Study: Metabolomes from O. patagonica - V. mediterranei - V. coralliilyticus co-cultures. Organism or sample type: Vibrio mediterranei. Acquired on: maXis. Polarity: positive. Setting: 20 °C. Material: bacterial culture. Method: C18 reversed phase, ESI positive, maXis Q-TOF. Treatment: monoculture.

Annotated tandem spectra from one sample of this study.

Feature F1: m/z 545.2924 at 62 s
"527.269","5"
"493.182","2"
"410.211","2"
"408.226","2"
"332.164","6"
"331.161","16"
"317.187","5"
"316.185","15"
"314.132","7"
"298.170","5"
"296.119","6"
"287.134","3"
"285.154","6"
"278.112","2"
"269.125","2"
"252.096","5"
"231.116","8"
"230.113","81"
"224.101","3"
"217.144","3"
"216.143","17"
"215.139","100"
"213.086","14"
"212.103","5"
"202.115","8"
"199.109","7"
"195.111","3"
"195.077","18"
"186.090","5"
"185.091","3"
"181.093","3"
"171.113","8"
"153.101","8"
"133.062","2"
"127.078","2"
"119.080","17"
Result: Ion C23H41N6O9+, likely [M+H]+ of C23H40N6O9; structure open. Likely class: Carboxylic acids and derivatives. Confidence 0.98.
Peaks: 171.113 C8H15N2O2+; 195.077 C9H11N2O3+; 199.109 C9H15N2O3+; 212.103 C9H14N3O3+; 215.139 C10H19N2O3+; 230.113 C9H16N3O4+; 298.170 C9H24N5O6+; 314.132 C8H20N5O8+; 331.161 C13H23N4O6+
Ranked candidates for C23H40N6O9 [M+H]+: CC(C)C(NC(=O)C1CCCN1C(=O)C(NC(=O)C(CCC(N)=O)NC(=O)C(N)C(C)O)C(C)O)C(=O)O (in silico), p=22%; other, p=78%

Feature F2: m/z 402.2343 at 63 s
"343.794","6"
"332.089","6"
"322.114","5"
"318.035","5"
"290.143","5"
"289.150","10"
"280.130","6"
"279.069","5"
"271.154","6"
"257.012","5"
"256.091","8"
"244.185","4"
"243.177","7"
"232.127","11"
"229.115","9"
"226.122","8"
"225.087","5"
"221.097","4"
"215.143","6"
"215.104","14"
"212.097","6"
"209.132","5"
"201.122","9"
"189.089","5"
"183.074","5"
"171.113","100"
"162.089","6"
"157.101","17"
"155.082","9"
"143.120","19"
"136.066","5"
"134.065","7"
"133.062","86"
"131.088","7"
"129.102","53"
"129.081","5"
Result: Ion C17H32N5O6+, likely [M+H]+ of C17H31N5O6; structure open. Confidence 0.92.
Peaks: 129.102 C6H13N2O+; 133.062 C4H9N2O3+; 155.082 C7H11N2O2+; 157.101 C12H13+; 171.113 C8H15N2O2+; 215.104 C9H15N2O4+; 225.087 C10H13N2O4+; 226.122 C15H16NO+; 229.115 C5H17N4O6+; 256.091 C10H14N3O5+; 289.150 C11H21N4O5+

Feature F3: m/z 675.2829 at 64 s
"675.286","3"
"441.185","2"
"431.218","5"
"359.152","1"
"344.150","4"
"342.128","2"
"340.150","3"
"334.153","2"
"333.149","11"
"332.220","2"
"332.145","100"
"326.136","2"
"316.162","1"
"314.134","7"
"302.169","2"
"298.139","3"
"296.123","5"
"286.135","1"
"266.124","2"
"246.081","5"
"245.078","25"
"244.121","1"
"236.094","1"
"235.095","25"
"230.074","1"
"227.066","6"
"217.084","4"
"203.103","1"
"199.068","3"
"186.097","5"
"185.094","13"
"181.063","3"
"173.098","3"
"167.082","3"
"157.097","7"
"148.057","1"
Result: Ion C27H43N6O14+, likely [M+H]+ of C27H42N6O14; structure open. Likely class: Polypeptides. Confidence 0.98.
Peaks: 157.097 C7H13N2O2+; 185.094 C8H13N2O3+; 217.084 C9H9N6O+; 314.134 C13H20N3O6+; 675.286 C27H43N6O14+ precursor

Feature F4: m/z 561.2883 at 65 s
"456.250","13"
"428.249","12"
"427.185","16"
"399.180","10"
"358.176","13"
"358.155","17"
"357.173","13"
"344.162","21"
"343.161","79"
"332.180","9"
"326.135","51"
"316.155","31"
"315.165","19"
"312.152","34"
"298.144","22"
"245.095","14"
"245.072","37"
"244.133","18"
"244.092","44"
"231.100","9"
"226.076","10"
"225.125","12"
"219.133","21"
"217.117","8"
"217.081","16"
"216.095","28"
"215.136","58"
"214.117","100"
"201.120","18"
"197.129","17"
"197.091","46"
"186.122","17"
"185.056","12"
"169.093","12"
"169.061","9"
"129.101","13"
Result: Ion C23H41N6O10+, likely [M+H]+ of C23H40N6O10; structure open. Likely class: Carboxylic acids and derivatives. Confidence 0.94.
Peaks: 129.101 C6H13N2O+; 169.061 C7H9N2O3+; 197.091 C9H13N2O3+; 197.129 C10H17N2O2+; 225.125 C11H17N2O3+; 244.133 C15H18NO2+; 298.144 C18H20NO3+; 312.152 C9H22N5O7+; 326.135 C14H20N3O6+; 358.155 C10H24N5O9+
Ranked candidates for C23H40N6O10 [M+H]+: CCC(C)C(NC(=O)C(CCC(=O)O)NC(=O)C(CC(N)=O)NC(=O)C(N)C(C)C)C(=O)NC(CO)C(=O)O (in silico), p=15%; other, p=85%

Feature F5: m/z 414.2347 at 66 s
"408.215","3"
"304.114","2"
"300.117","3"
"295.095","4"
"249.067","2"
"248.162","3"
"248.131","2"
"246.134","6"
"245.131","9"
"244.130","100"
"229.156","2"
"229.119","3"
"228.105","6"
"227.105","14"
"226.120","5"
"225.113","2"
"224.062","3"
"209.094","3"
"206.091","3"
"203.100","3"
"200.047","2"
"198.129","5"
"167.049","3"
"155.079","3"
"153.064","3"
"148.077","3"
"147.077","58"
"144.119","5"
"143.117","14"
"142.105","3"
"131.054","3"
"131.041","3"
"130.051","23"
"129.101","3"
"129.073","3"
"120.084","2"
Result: Ion C18H32N5O6+, likely [M+H]+ of C18H31N5O6; structure open. Likely class: Polypeptides. Confidence 0.96.
Peaks: 130.051 C5H8NO3+; 143.117 C7H15N2O+; 147.077 C5H11N2O3+; 198.129 C14H16N+; 244.130 C10H18N3O4+
Ranked candidates for C18H31N5O6 [M+H]+: CCC(C)C(NC(=O)CN)C(=O)N1CCCC1C(=O)NC(CCC(N)=O)C(=O)O (in silico), p=11%; CC(C)CC(NC(=O)CN)C(=O)N1CCCC1C(=O)NC(CCC(N)=O)C(=O)O (in silico), p=5%; other, p=84%

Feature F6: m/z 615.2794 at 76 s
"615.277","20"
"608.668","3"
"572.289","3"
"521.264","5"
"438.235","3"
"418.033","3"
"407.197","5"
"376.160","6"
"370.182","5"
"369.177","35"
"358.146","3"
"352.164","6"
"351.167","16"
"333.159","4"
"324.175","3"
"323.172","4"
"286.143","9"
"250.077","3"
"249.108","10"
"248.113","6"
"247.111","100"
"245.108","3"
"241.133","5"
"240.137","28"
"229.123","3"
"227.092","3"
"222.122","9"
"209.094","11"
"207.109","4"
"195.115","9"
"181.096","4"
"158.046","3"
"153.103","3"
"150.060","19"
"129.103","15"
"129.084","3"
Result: Ion C26H43N6O9S+, likely [M+H]+ of C26H42N6O9S; structure open. Likely class: Polypeptides. Confidence 0.94.
Peaks: 129.103 C6H13N2O+; 369.177 C16H25N4O6+; 615.277 C26H43N6O9S+ precursor
Ranked candidates for C26H42N6O9S [M+H]+: CSCCC(NC(=O)C1CCCN1C(=O)C(CCC(=O)O)NC(=O)C(CCCCN)NC(=O)C1CCC(=O)N1)C(=O)O (in silico), p=20%; other, p=80%

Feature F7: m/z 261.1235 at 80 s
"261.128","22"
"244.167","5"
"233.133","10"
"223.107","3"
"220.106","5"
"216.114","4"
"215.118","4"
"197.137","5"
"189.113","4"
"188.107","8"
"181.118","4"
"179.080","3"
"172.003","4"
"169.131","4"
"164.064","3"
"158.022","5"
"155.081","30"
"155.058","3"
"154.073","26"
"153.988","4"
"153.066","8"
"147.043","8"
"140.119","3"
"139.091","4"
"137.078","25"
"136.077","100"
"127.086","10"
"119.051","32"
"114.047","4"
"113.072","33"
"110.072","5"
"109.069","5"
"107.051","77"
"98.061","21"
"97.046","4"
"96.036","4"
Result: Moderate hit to cyclo(tyrosyl-prolyl), C(c1ccc(O)cc1)C1N=C(O)C2CCCN2C1=O; C14H16N2O3 as [M+H]+. The formula is firmer than the structure. Compound class: Organic acids and derivatives > Carboxylic acids and derivatives.
Peaks: 98.061 C5H8NO+; 107.051 C7H7O+; 113.072 C5H9N2O+; 127.086 C6H11N2O+; 136.077 C8H10NO+; 147.043 C9H7O2+; 153.066 C7H9N2O2+; 155.081 C7H11N2O2+; 188.107 C12H14NO+ loss of C2H3NO2

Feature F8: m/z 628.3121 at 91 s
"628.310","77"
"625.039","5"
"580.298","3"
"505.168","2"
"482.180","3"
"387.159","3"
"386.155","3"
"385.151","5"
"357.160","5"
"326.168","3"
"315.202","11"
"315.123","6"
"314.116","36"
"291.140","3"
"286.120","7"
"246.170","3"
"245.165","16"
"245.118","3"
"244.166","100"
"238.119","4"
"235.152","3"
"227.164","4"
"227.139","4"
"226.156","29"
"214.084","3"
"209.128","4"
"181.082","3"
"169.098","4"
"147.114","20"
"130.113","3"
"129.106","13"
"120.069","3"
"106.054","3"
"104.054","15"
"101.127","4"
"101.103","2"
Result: Ion C27H46N7O8S+, likely [M+H]+ of C27H45N7O8S; structure open. Likely class: Polypeptides. Confidence 0.92.
Peaks: 104.054 C4H10NS+; 169.098 C8H13N2O2+; 209.128 C11H17N2O2+; 226.156 C11H20N3O2+; 244.166 C11H22N3O3+; 245.165 C15H21N2O+; 315.202 C14H27N4O4+; 628.310 C27H46N7O8S+ precursor
Ranked candidates for C27H45N7O8S [M+H]+: CSCCC(NC(=O)C(C)NC(=O)C1CCC(=O)N1)C(=O)NC(C)C(=O)N1CCCC1C(=O)NC(CCCCN)C(=O)O (in silico), p=20%; other, p=80%

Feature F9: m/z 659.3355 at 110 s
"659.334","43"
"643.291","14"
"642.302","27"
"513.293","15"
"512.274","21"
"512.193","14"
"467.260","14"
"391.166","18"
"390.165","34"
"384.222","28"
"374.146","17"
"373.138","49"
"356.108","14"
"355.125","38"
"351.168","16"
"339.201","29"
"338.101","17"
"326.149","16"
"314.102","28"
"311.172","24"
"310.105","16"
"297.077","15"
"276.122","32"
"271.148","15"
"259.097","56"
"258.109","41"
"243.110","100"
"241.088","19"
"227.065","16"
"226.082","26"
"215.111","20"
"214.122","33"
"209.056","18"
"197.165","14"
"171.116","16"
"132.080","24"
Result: Ion C27H47N8O11+, likely [M+H]+ of C27H46N8O11; structure open. Likely class: Polypeptides. Confidence 0.91.
Peaks: 132.080 C9H10N+; 171.116 C13H15+; 197.165 C11H21N2O+; 326.149 C18H20N3O3+; 373.138 C14H21N4O8+; 374.146 C16H24NO9+; 512.274 C23H38N5O8+; 659.334 C27H47N8O11+ precursor

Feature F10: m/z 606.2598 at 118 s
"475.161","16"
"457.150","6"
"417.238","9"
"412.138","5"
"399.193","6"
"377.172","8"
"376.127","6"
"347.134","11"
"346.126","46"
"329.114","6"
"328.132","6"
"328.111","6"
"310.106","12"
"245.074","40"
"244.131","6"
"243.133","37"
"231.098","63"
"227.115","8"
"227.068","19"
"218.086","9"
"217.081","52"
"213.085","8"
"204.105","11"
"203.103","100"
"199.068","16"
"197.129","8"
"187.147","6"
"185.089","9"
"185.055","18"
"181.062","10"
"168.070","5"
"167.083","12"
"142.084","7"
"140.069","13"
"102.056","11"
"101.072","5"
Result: Ion C24H40N5O13+, likely [M+H]+ of C24H39N5O13; structure open. Confidence 0.95.
Peaks: 101.072 C4H9N2O+; 102.056 C4H8NO2+; 167.083 C8H11N2O2+; 181.062 C8H9N2O3+; 185.055 C7H9N2O4+; 197.129 C10H17N2O2+; 203.103 C8H15N2O4+; 217.081 C8H13N2O5+; 227.068 C9H11N2O5+; 231.098 C9H15N2O5+; 243.133 C11H19N2O4+; 329.114 C17H17N2O5+; 346.126 C13H20N3O8+; 347.134 C15H23O9+; 376.127 C15H22NO10+; 377.172 C19H25N2O6+; 399.193 C22H27N2O5+
Ranked candidates for C24H39N5O13 [M+H]+: CCC(C)C(NC(=O)C(CCC(=O)O)NC(=O)C(CC(=O)O)NC(=O)C(CCC(=O)O)NC(=O)C(N)C(C)O)C(=O)O (in silico), p=6%; CC(C)CC(NC(=O)C(CCC(=O)O)NC(=O)C(CC(=O)O)NC(=O)C(CCC(=O)O)NC(=O)C(N)C(C)O)C(=O)O (in silico), p=4%; other, p=90%

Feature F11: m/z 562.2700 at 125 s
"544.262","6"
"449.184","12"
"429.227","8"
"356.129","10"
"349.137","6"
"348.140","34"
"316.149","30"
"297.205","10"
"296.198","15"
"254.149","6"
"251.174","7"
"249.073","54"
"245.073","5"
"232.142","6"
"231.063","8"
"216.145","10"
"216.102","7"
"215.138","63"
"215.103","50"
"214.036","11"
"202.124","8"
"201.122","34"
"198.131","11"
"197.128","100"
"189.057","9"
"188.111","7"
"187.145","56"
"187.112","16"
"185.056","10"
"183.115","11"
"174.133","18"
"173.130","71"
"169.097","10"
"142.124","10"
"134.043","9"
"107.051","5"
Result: Ion C23H40N5O11+, likely [M+H]+ of C23H39N5O11; structure open. Confidence 0.94.
Peaks: 142.124 C8H16NO+; 169.097 C8H13N2O2+; 173.130 C8H17N2O2+; 185.056 C7H9N2O4+; 187.112 C13H15O+; 187.145 C9H19N2O2+; 197.128 C10H17N2O2+; 215.103 C9H15N2O4+; 216.102 C13H14NO2+; 216.145 C8H18N5O2+; 231.063 C8H11N2O6+; 249.073 C8H13N2O7+; 254.149 C12H20N3O3+; 296.198 C15H26N3O3+; 348.140 C13H22N3O8+; 349.137 C12H21N4O8+; 356.129 C11H22N3O10+; 429.227 C20H33N2O8+; 544.262 C23H38N5O10+ loss of H2O

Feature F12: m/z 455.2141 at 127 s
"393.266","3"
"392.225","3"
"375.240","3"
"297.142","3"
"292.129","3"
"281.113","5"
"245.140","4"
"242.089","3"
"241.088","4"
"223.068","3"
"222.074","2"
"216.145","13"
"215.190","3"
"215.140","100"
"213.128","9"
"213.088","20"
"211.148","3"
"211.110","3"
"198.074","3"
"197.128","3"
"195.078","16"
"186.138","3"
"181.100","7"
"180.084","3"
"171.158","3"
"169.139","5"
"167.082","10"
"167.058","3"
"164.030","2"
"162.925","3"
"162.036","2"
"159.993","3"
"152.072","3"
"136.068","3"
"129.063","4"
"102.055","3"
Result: Ion C20H31N4O8+, likely [M+H]+ of C20H30N4O8; structure open. Likely class: Polypeptides. Confidence 0.92.
Peaks: 167.082 C8H11N2O2+; 195.078 C9H11N2O3+; 213.088 C9H13N2O4+; 213.128 C15H17O+; 215.140 C10H19N2O3+; 281.113 C13H17N2O5+
Ranked candidates for C20H30N4O8 [M+H]+: CC(C)C(NC(=O)C1CCCN1C(=O)C(CCC(=O)O)NC(=O)C1CCC(=O)N1)C(=O)O (in silico), p=22%; other, p=78%

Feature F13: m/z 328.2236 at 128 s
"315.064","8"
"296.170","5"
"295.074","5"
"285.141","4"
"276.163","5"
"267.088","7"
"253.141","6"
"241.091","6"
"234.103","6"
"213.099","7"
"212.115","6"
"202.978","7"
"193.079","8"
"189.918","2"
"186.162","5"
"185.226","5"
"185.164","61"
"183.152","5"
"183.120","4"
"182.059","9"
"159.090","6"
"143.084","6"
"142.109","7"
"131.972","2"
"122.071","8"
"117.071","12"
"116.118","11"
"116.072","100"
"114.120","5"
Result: Ion C16H30N3O4+, likely [M+H]+ of C16H29N3O4; structure open. Confidence 0.91.
Peaks: 116.072 C5H10NO2+; 116.118 C5H14N3+; 117.071 C9H9+; 122.071 C6H8N3+; 185.164 C10H21N2O+; 185.226 C13H29+
Ranked candidates for C16H29N3O4 [M+H]+: Ile-Val-Pro, CCC(C)C(N)C(=O)NC(C(=O)N1CCCC1C(=O)O)C(C)C, p=19%; Val-Leu-Pro, CC(C)CC(NC(=O)C(N)C(C)C)C(=O)N1CCCC1C(=O)O, p=15%; Val-Ile-Pro, CCC(C)C(NC(=O)C(N)C(C)C)C(=O)N1CCCC1C(=O)O, p=13%; Leu-Val-Pro, CC(C)CC(N)C(=O)NC(C(=O)N1CCCC1C(=O)O)C(C)C, p=11%; other, p=42%

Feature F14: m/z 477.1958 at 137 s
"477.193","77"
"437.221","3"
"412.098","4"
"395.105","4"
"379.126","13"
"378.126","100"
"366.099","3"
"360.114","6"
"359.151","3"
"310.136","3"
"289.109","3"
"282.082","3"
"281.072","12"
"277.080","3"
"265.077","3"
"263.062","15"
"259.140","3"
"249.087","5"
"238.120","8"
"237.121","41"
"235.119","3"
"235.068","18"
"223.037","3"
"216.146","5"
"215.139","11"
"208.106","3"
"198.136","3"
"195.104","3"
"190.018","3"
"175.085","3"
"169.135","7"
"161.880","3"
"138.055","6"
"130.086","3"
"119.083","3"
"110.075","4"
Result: Ion C20H30N4NaO8+, likely [M+Na]+ of C20H30N4O8; structure open. Likely class: Polypeptides. Confidence 0.94.
Peaks: 138.055 C7H8NO2+; 216.146 C11H19N3Na+; 378.126 C15H21N3NaO7+ loss of C5H9NO; 477.193 C20H30N4NaO8+ precursor
Ranked candidates for C20H30N4O8 [M+Na]+: CC(C)C(NC(=O)C1CCCN1C(=O)C(CCC(=O)O)NC(=O)C1CCC(=O)N1)C(=O)O (in silico), p=23%; other, p=77%

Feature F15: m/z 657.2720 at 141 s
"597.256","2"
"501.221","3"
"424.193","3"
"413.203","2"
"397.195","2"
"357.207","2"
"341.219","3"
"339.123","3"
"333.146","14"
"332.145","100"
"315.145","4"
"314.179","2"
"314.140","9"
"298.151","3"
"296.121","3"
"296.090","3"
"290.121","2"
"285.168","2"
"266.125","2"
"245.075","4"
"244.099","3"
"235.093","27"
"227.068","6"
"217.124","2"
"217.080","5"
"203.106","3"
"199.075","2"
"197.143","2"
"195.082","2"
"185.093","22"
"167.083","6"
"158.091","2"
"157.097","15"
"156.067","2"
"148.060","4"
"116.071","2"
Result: Ion C27H41N6O13+, likely [M+H]+ of C27H40N6O13; structure open. Likely class: Peptidomimetics. Confidence 0.93.
Peaks: 148.060 C5H10NO4+; 157.097 C7H13N2O2+; 185.093 C8H13N2O3+
Ranked candidates for C27H40N6O13 [M+H]+: CC(C)C(NC(=O)C(CC(=O)O)NC(=O)C1CCC(=O)N1)C(=O)N1CCCC1C(=O)NC(CO)C(=O)NC(CCC(=O)O)C(=O)O (in silico), p=22%; other, p=78%

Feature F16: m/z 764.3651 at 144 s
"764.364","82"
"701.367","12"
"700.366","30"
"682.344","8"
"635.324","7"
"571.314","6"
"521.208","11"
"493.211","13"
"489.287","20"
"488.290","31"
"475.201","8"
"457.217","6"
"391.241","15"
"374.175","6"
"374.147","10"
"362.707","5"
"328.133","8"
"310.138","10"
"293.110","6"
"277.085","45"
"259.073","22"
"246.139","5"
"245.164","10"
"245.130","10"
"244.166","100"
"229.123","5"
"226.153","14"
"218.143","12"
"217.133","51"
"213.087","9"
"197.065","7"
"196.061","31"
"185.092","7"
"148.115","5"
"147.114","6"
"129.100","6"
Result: Ion C35H54N7O10S+, likely [M+H]+ of C35H53N7O10S; structure open. Confidence 0.92.
Peaks: 147.114 C6H15N2O2+; 148.115 C7H18NS+; 185.092 C8H13N2O3+; 218.143 C8H20N5S+; 244.166 C11H22N3O3+; 245.130 C14H17N2O2+; 246.139 C9H20N5OS+; 521.208 C24H33N4O7S+; 635.324 C30H47N6O7S+; 764.364 C35H54N7O10S+ precursor

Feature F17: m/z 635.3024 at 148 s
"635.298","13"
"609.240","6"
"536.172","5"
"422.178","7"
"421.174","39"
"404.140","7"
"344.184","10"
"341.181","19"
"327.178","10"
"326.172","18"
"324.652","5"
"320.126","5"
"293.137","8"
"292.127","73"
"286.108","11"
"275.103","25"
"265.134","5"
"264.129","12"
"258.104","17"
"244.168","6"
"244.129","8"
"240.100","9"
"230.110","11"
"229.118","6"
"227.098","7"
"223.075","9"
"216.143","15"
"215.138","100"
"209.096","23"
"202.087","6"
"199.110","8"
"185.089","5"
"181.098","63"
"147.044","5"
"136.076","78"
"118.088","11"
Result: Ion C29H43N6O10+, likely [M+H]+ of C29H42N6O10; structure open. Likely class: Carboxylic acids and derivatives. Confidence 0.96.
Peaks: 118.088 C5H12NO2+; 136.076 C8H10NO+; 147.044 C9H7O2+; 181.098 C9H13N2O2+; 199.110 C9H15N2O3+; 202.087 C12H12NO2+; 209.096 C15H13O+; 227.098 C5H15N4O6+; 229.118 C10H17N2O4+; 244.129 C10H18N3O4+; 264.129 C8H18N5O5+; 320.126 C15H18N3O5+; 326.172 C15H24N3O5+; 404.140 C14H22N5O9+; 421.174 C19H25N4O7+; 635.298 C29H43N6O10+ precursor
Ranked candidates for C29H42N6O10 [M+H]+: CC(C)C(NC(=O)C1CCCN1C(=O)C(CCC(=O)O)NC(=O)C(CCC(N)=O)NC(=O)C(N)Cc1ccc(O)cc1)C(=O)O (in silico), p=23%; other, p=77%

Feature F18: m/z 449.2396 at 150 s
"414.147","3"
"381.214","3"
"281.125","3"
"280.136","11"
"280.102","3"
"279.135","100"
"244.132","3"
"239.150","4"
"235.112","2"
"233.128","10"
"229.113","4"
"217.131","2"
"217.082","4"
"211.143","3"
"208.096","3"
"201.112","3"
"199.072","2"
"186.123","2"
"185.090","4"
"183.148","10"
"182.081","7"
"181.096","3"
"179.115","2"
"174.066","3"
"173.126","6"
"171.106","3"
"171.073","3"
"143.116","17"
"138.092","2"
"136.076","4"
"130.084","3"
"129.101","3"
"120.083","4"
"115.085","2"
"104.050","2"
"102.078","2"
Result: Ion C22H33N4O6+, likely [M+H]+ of C22H32N4O6; structure open. Likely class: Polypeptides. Confidence 0.92.
Peaks: 182.081 C9H12NO3+; 183.148 C10H19N2O+; 233.128 C13H17N2O2+; 279.135 C14H19N2O4+
Ranked candidates for C22H32N4O6 [M+H]+: CCC(C)C(NC(=O)CN)C(=O)N1CCCC1C(=O)NC(Cc1ccc(O)cc1)C(=O)O (in silico), p=17%; CC(N)C(=O)NC(C(=O)N1CCCC1C(=O)NC(Cc1ccc(O)cc1)C(=O)O)C(C)C (in silico), p=3%; CC(C)CC(NC(=O)CN)C(=O)N1CCCC1C(=O)NC(Cc1ccc(O)cc1)C(=O)O (in silico), p=3%; other, p=77%
